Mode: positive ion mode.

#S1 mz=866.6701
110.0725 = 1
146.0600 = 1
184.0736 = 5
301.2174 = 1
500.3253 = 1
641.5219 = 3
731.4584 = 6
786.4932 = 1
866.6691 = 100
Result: No confident match or formula. It comes off at 456 s.

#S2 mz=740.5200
81.0705 = 42 [C6H9+]
83.0861 = 13 [C6H11+]
93.0704 = 16 [C7H9+]
95.0860 = 45 [C7H11+]
97.1018 = 9 [C7H13+]
107.0859 = 11 [C8H11+]
109.1015 = 23 [C8H13+]
121.1012 = 11 [C9H13+]
123.1170 = 11 [C9H15+]
306.2790 = 37 [C20H36NO+]
307.2827 = 10
337.2736 = 17 [C21H37O3+]
461.2055 = 12
551.5039 = 24 [C35H67O4+]
552.5088 = 10
599.5030 = 100 [C39H67O4+]
600.5061 = 55
601.5148 = 18
Result: [M+H]+ of PE 36:4, C41H74NO8P (rule-based lipid annotation). Sum composition; the individual chains are not resolved. It comes off at 457 s.

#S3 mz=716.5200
79.0548 = 5 [C6H7+]
81.0705 = 26 [C6H9+]
83.0861 = 8 [C6H11+]
85.1018 = 9 [C6H13+]
93.0703 = 6 [C7H9+]
95.0860 = 31 [C7H11+]
97.1017 = 6 [C7H13+]
107.0860 = 6 [C8H11+]
109.1015 = 16 [C8H13+]
121.1012 = 6 [C9H13+]
123.1171 = 8 [C9H15+]
263.2366 = 4 [C18H31O+]
306.2791 = 4
574.4918 = 4
575.5032 = 100 [C37H67O4+]
576.5067 = 49
577.5109 = 7
619.4691 = 5 [C34H68O7P+]
Result: PE 34:2, C39H74NO8P, [M+H]+; phosphatidylethanolamine by its class-specific fragments. It comes off at 458 s.

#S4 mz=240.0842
86.0615 = 4
87.0446 = 68 [C4H7O2+]
88.0488 = 4
158.0811 = 23 [C7H12NO3+]
159.0868 = 2
172.0968 = 100 [C8H14NO3+]
173.1003 = 11
240.0842 = 6 [precursor]
Result: Ion C9H15NNaO5+, likely [M+Na]+ of C9H15NO5; structure open. Class: Carboxylic acids and derivatives. This ion alone may not settle the call. Estimated probability 0.91. It comes off at 459 s.

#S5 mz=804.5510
79.0549 = 3
81.0705 = 12 [C6H9+]
86.0970 = 41 [C5H12N+]
93.0704 = 4
95.0860 = 11 [C7H11+]
109.1015 = 4 [C8H13+]
121.1014 = 3
146.9818 = 100 [C2H5NaO4P+]
465.2383 = 4
599.5025 = 6
600.5052 = 3
621.4849 = 41
622.4885 = 19
623.4976 = 8
745.4773 = 21 [C41H71NaO8P+]
746.4804 = 13 [C40H70NNaO8P+]
747.4927 = 5 [C41H73NaO8P+]
804.5503 = 20 [precursor]
Result: The ion is C44H80NNaO8P+. Estimated probability 1.00. It comes off at 460 s.

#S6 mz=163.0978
81.0453 = 26 [C4H5N2+]
82.0531 = 33
83.0617 = 19 [C4H7N2+]
95.0608 = 17 [C5H7N2+]
97.0766 = 16 [C5H9N2+]
107.0620 = 8 [C6H7N2+]
113.9652 = 9
116.0708 = 24
121.0639 = 9
121.0762 = 11 [C7H9N2+]
122.0715 = 94 [C6H8N3+]
123.0679 = 8 [C5H7N4+]
123.0797 = 38
124.0875 = 20 [C6H10N3+]
136.0869 = 38 [C7H10N3+]
140.0817 = 12
148.0888 = 15
163.0978 = 100 [precursor]
Result: The ion is C8H11N4+. Estimated probability 1.00. It comes off at 461 s.

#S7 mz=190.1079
80.0508 = 4
87.0446 = 100 [C4H7O2+]
88.0489 = 5
101.0612 = 4
107.0609 = 5
108.0561 = 6
109.0775 = 4
110.0715 = 6
122.0717 = 5
124.0886 = 5
130.0864 = 36 [C6H12NO2+]
148.0869 = 10
149.0821 = 30 [C6H13O4+]
150.0908 = 4
151.0984 = 5 [C6H15O4+]
163.1001 = 4
173.0845 = 4
190.1082 = 20 [precursor]
Result: The ion is C8H16NO4+. Estimated probability 0.91. It comes off at 462 s.

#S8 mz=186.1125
87.0446 = 89 [C4H7O2+]
88.0221 = 1
88.0480 = 5
100.0761 = 4 [C5H10NO+]
101.0601 = 100 [C5H9O2+]
102.0634 = 7
112.0760 = 1
116.9523 = 2
118.9678 = 2
119.9755 = 4
121.9664 = 1
126.0914 = 2
128.0707 = 1
186.1125 = 46 [precursor]
Result: The ion is C9H16NO3+. Estimated probability 0.99. It comes off at 462 s.

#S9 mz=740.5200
79.0548 = 12 [C6H7+]
81.0705 = 56 [C6H9+]
83.0861 = 11 [C6H11+]
93.0704 = 17 [C7H9+]
95.0860 = 47 [C7H11+]
107.0859 = 11 [C8H11+]
109.1015 = 21 [C8H13+]
120.9663 = 9
121.1014 = 11 [C9H13+]
123.1170 = 13 [C9H15+]
133.1012 = 9 [C10H13+]
164.0082 = 9
263.2369 = 8 [C18H31O+]
306.2789 = 18 [C20H36NO+]
337.2736 = 9 [C21H37O3+]
599.5029 = 100 [C39H67O4+]
600.5065 = 51
601.5147 = 20
Result: [M+H]+ of PE 36:4, C41H74NO8P (rule-based lipid annotation). It comes off at 463 s.

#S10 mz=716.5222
79.0548 = 5 [C6H7+]
81.0704 = 29 [C6H9+]
83.0860 = 11 [C6H11+]
85.1017 = 9 [C6H13+]
93.0703 = 7 [C7H9+]
95.0859 = 31 [C7H11+]
97.1015 = 7 [C7H13+]
107.0858 = 5 [C8H11+]
109.1014 = 16 [C8H13+]
121.1013 = 5 [C9H13+]
123.1169 = 10 [C9H15+]
137.1324 = 4
239.2366 = 5 [C16H31O+]
263.2366 = 4 [C18H31O+]
306.2787 = 5 [C20H36NO+]
575.5029 = 100 [C37H67O4+]
576.5062 = 50
577.5095 = 6
Result: phosphatidylethanolamine; PE 34:2; C39H74NO8P; [M+H]+. It comes off at 464 s.

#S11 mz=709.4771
79.0556 = 3
81.0704 = 16 [C6H9+]
83.0868 = 5 [C6H11+]
85.1024 = 5 [C6H13+]
93.0713 = 4
95.0860 = 19 [C7H11+]
107.0870 = 4 [C8H11+]
109.1028 = 10 [C8H13+]
121.1026 = 4
123.1185 = 4 [C9H15+]
134.9818 = 100 [CH5NaO4P+]
575.5048 = 16
576.5089 = 6
596.4852 = 4
597.4850 = 65
598.4886 = 32
599.4990 = 15
709.4761 = 21 [precursor]
Result: Ion C38H71NaO8P+, likely [M+Na]+ of C38H71O8P; structure open. Class: Glycerophospholipids. Estimated probability 0.96. It comes off at 464 s.
Structure candidates for C38H71O8P [M+Na]+, most likely first: CCCCCC=CCC=CCCCCCCCC(=O)OC(COC(=O)CCCCCCCCCCCCCCC)COP(=O)(O)OC 0.30; CCCCCC=CCC=CCCCCCCCC(=O)OCC(COP(=O)(O)OC)OC(=O)CCCCCCCCCCCCCCC (in silico) 0.05; CCCCCCC=CCC=CCCCCCCCC(=O)OC(COC(=O)CCCCCCCCCCCCCC)COP(=O)(O)OC 0.04; CCCCCC=CCC=CCCCCCCCCCC(=O)OC(COC(=O)CCCCCCCCCCCCC)COP(=O)(O)OC 0.03; none of these 0.58

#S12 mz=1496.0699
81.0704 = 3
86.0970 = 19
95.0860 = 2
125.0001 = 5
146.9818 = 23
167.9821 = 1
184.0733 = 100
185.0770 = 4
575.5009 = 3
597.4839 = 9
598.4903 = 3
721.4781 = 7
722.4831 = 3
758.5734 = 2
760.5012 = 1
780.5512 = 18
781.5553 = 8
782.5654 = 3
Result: No confident match or formula. It comes off at 465 s.

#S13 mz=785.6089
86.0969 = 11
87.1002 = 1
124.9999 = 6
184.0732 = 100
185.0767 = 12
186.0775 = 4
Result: Unknown. It comes off at 466 s.

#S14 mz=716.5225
79.0548 = 4 [C6H7+]
81.0705 = 26 [C6H9+]
83.0861 = 10 [C6H11+]
85.1017 = 9 [C6H13+]
93.0704 = 6 [C7H9+]
95.0860 = 29 [C7H11+]
97.1017 = 6 [C7H13+]
107.0859 = 4
109.1015 = 15 [C8H13+]
121.1014 = 4 [C9H13+]
123.1170 = 9 [C9H15+]
137.1325 = 4
239.2367 = 5 [C16H31O+]
306.2788 = 5 [C20H36NO+]
574.4909 = 4
575.5032 = 100 [C37H67O4+]
576.5065 = 52
577.5089 = 7
Result: PE 34:2, C39H74NO8P, [M+H]+; phosphatidylethanolamine by its class-specific fragments. Sum composition; the individual chains are not resolved. It comes off at 470 s.

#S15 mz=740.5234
79.0549 = 11 [C6H7+]
81.0705 = 43 [C6H9+]
83.0862 = 8 [C6H11+]
91.0548 = 6 [C7H7+]
93.0704 = 14 [C7H9+]
95.0860 = 35 [C7H11+]
97.1016 = 6 [C7H13+]
107.0859 = 9 [C8H11+]
109.1015 = 17 [C8H13+]
119.0873 = 6 [C9H11+]
121.1013 = 10 [C9H13+]
123.1170 = 10 [C9H15+]
135.1186 = 7 [C10H15+]
263.2372 = 8 [C18H31O+]
306.2790 = 12 [C20H36NO+]
599.5032 = 100 [C39H67O4+]
600.5067 = 49
601.5142 = 15
Result: [M+H]+ of PE 36:4, C41H74NO8P (rule-based lipid annotation). It comes off at 471 s.

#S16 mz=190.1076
87.0446 = 100 [C4H7O2+]
88.0479 = 4
88.0763 = 3
101.0601 = 3
105.9633 = 39
113.9638 = 2
121.9665 = 2
123.9729 = 4
126.9721 = 7
128.0194 = 9
130.0863 = 36 [C6H12NO2+]
131.0901 = 3
140.9512 = 4
144.9825 = 6
149.9526 = 8
167.9634 = 9
167.9772 = 3
190.1074 = 10 [precursor]
Result: The ion is C8H16NO4+. Estimated probability 0.99. It comes off at 472 s.

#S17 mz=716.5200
81.0712 = 26 [C6H9+]
83.0866 = 6 [C6H11+]
85.1024 = 7 [C6H13+]
93.0711 = 5 [C7H9+]
95.0816 = 5
95.0869 = 35 [C7H11+]
109.1025 = 11 [C8H13+]
575.5027 = 100 [C37H67O4+]
576.5054 = 50
Result: Level 3: PE 34:2 | C39H74NO8P | [M+H]+. Sum composition; the individual chains are not resolved. It comes off at 476 s.

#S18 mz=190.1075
87.0446 = 100 [C4H7O2+]
88.0479 = 5
88.0763 = 3
105.9633 = 20
116.0719 = 2
116.9664 = 8
123.9741 = 2
126.9735 = 2
128.0194 = 3
130.0864 = 40 [C6H12NO2+]
131.0899 = 3
139.9822 = 12
148.0988 = 2
149.9527 = 4
166.9836 = 3
167.9648 = 5
167.9793 = 18
190.1075 = 10 [precursor]
Result: The ion is C8H16NO4+. Class: Carboxylic acids and derivatives. Estimated probability 1.00. It comes off at 478 s.

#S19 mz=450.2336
75.9121 = 4
90.9782 = 22
111.0456 = 10 [C6H7O2+]
131.8900 = 5
155.0704 = 100 [C8H11O3+]
156.0754 = 9
173.0836 = 25
199.1007 = 6
217.1098 = 10 [C10H17O5+]
273.0392 = 5
414.9538 = 7
433.2062 = 83 [C20H33O10+]
434.2188 = 20
Result: The ion is C20H36NO10+. Estimated probability 0.99. It comes off at 482 s.

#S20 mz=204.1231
86.0613 = 6 [C4H8NO+]
87.0446 = 100 [C4H7O2+]
101.0602 = 85 [C5H9O2+]
113.9640 = 49
128.9523 = 15
130.0864 = 50 [C6H12NO2+]
131.9760 = 30
139.9842 = 41
144.1022 = 24 [C7H14NO2+]
146.9634 = 22
149.0245 = 7
155.9759 = 8
158.0837 = 16
160.0988 = 13 [C7H14NO3+]
163.9405 = 25
176.9736 = 7
181.9538 = 25
204.1257 = 17 [precursor]
Result: The ion is C9H18NO4+. Estimated probability 0.99. It comes off at 482 s.

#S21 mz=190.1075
80.9465 = 2
87.0446 = 100 [C4H7O2+]
88.0480 = 6
88.0763 = 3
101.0612 = 2
105.9633 = 12
116.9664 = 13
121.9676 = 2
130.0863 = 41 [C6H12NO2+]
131.0899 = 3
139.9821 = 17
144.9632 = 1
149.9530 = 3
166.9835 = 4
167.9645 = 4
167.9793 = 29
168.9796 = 2
190.1074 = 9 [precursor]
Result: The ion is C8H16NO4+. Estimated probability 1.00. It comes off at 483 s.

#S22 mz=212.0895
86.9465 = 4
87.9883 = 3
88.0762 = 26 [C4H10NO+]
94.9383 = 3
113.9651 = 6
130.0864 = 100 [C6H12NO2+]
131.0904 = 5
131.9755 = 5
144.0664 = 6 [C6H10NO3+]
149.9423 = 8
152.0697 = 7 [C6H11NNaO2+]
188.9280 = 16
193.9317 = 7
198.7805 = 4
201.9253 = 6
212.0898 = 56 [precursor]
Result: Ion C8H15NNaO4+, likely [M+Na]+ of C8H15NO4; structure open. Class: Carboxylic acids and derivatives. Estimated probability 0.91. It comes off at 486 s.
Structure candidates for C8H15NO4 [M+Na]+, most likely first: CC(=O)OCCN(CCO)C(C)=O (in silico) 0.20; 2-(2-acetyloxyethylamino)ethyl acetate, CC(=O)OCCNCCOC(C)=O 0.04; none of these 0.76

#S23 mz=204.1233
86.0611 = 7 [C4H8NO+]
87.0446 = 96 [C4H7O2+]
101.0601 = 100 [C5H9O2+]
102.0641 = 7
113.9652 = 23
128.9526 = 23
130.0863 = 41 [C6H12NO2+]
131.9760 = 7
135.9464 = 9
139.9840 = 46
144.1021 = 27 [C7H14NO2+]
146.9631 = 23
153.9580 = 6
158.0836 = 20
160.0977 = 7 [C7H14NO3+]
163.9426 = 35
181.9530 = 22
204.1254 = 17 [precursor]
Result: The ion is C9H18NO4+. Estimated probability 0.99. It comes off at 488 s.

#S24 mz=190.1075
80.9465 = 2
87.0446 = 100 [C4H7O2+]
88.0479 = 5
88.0762 = 3
101.0613 = 2
105.9634 = 8
116.9664 = 14
121.9679 = 2
130.0864 = 42 [C6H12NO2+]
131.0899 = 4
139.9821 = 21
148.0985 = 2
149.9531 = 2
154.9713 = 2
166.9814 = 6
167.9770 = 31
168.9802 = 2
190.1075 = 9 [precursor]
Result: The ion is C8H16NO4+. Estimated probability 1.00. It comes off at 488 s.

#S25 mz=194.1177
107.0496 = 4 [C7H7O+]
109.9593 = 2
113.9639 = 6
119.9524 = 2
126.9723 = 2
131.9527 = 2
131.9744 = 3
135.0441 = 51 [C8H7O2+]
136.0474 = 6
141.9722 = 3
142.9801 = 3
149.9613 = 4
150.0550 = 7 [C8H8NO2+]
170.9730 = 6
172.9777 = 3
178.0499 = 9
188.9243 = 3
194.1176 = 100 [precursor]
Result: The ion is C11H16NO2+. Estimated probability 0.98. It comes off at 489 s.

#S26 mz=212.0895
88.0763 = 31 [C4H10NO+]
113.9646 = 5
130.0880 = 100 [C6H12NO2+]
131.9757 = 5
144.0668 = 5 [C6H10NO3+]
149.9420 = 6
152.0691 = 4 [C6H11NNaO2+]
155.9762 = 7
193.9319 = 8
212.0891 = 32 [precursor]
Result: Ion C8H15NNaO4+, likely [M+Na]+ of C8H15NO4; structure open. Estimated probability 0.93. It comes off at 492 s.
Structure candidates for C8H15NO4 [M+Na]+, most likely first: CC(=O)OCCN(CCO)C(C)=O (in silico) 0.20; 2-(2-acetyloxyethylamino)ethyl acetate, CC(=O)OCCNCCOC(C)=O 0.04; none of these 0.76

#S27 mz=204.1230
87.0446 = 86 [C4H7O2+]
90.9490 = 7
101.0601 = 100 [C5H9O2+]
102.0642 = 5
105.9359 = 5
113.9653 = 16
116.9678 = 6
123.9466 = 6
128.9525 = 21
130.0881 = 46 [C6H12NO2+]
135.9470 = 5
139.9842 = 30
144.1038 = 27 [C7H14NO2+]
146.9629 = 15
158.0836 = 19
163.9404 = 37
181.9507 = 27
204.1260 = 21 [precursor]
Result: The ion is C9H18NO4+. Class: Carboxylic acids and derivatives. Estimated probability 0.99. It comes off at 493 s.

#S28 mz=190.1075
80.9465 = 2
86.0615 = 2
87.0446 = 100 [C4H7O2+]
88.0480 = 6
88.0764 = 3
101.0602 = 3
105.9634 = 9
116.9664 = 15
130.0863 = 48 [C6H12NO2+]
131.0914 = 4
139.9822 = 24
148.0988 = 2
149.9549 = 3
154.9711 = 2
166.9816 = 7
167.9794 = 36
168.9804 = 3
190.1074 = 9 [precursor]
Result: The ion is C8H16NO4+. Class: Carboxylic acids and derivatives. Estimated probability 1.00. It comes off at 494 s.

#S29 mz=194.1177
107.0492 = 4 [C7H7O+]
109.9589 = 4
113.9653 = 5
131.9525 = 2
131.9745 = 3
135.0441 = 54 [C8H7O2+]
136.0476 = 5
141.9720 = 2
142.9800 = 4
144.9842 = 2
149.9613 = 5
150.0549 = 7 [C8H8NO2+]
167.9741 = 2
170.9732 = 7
172.9798 = 2
178.0499 = 10
188.9273 = 2
194.1175 = 100 [precursor]
Result: The ion is C11H16NO2+. Estimated probability 0.98. It comes off at 494 s.

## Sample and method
Instrument: Q-Exactive
Run type: blank
Method: Q-Exactive LC-MS/MS
Study: 3D-Maize I
Accession: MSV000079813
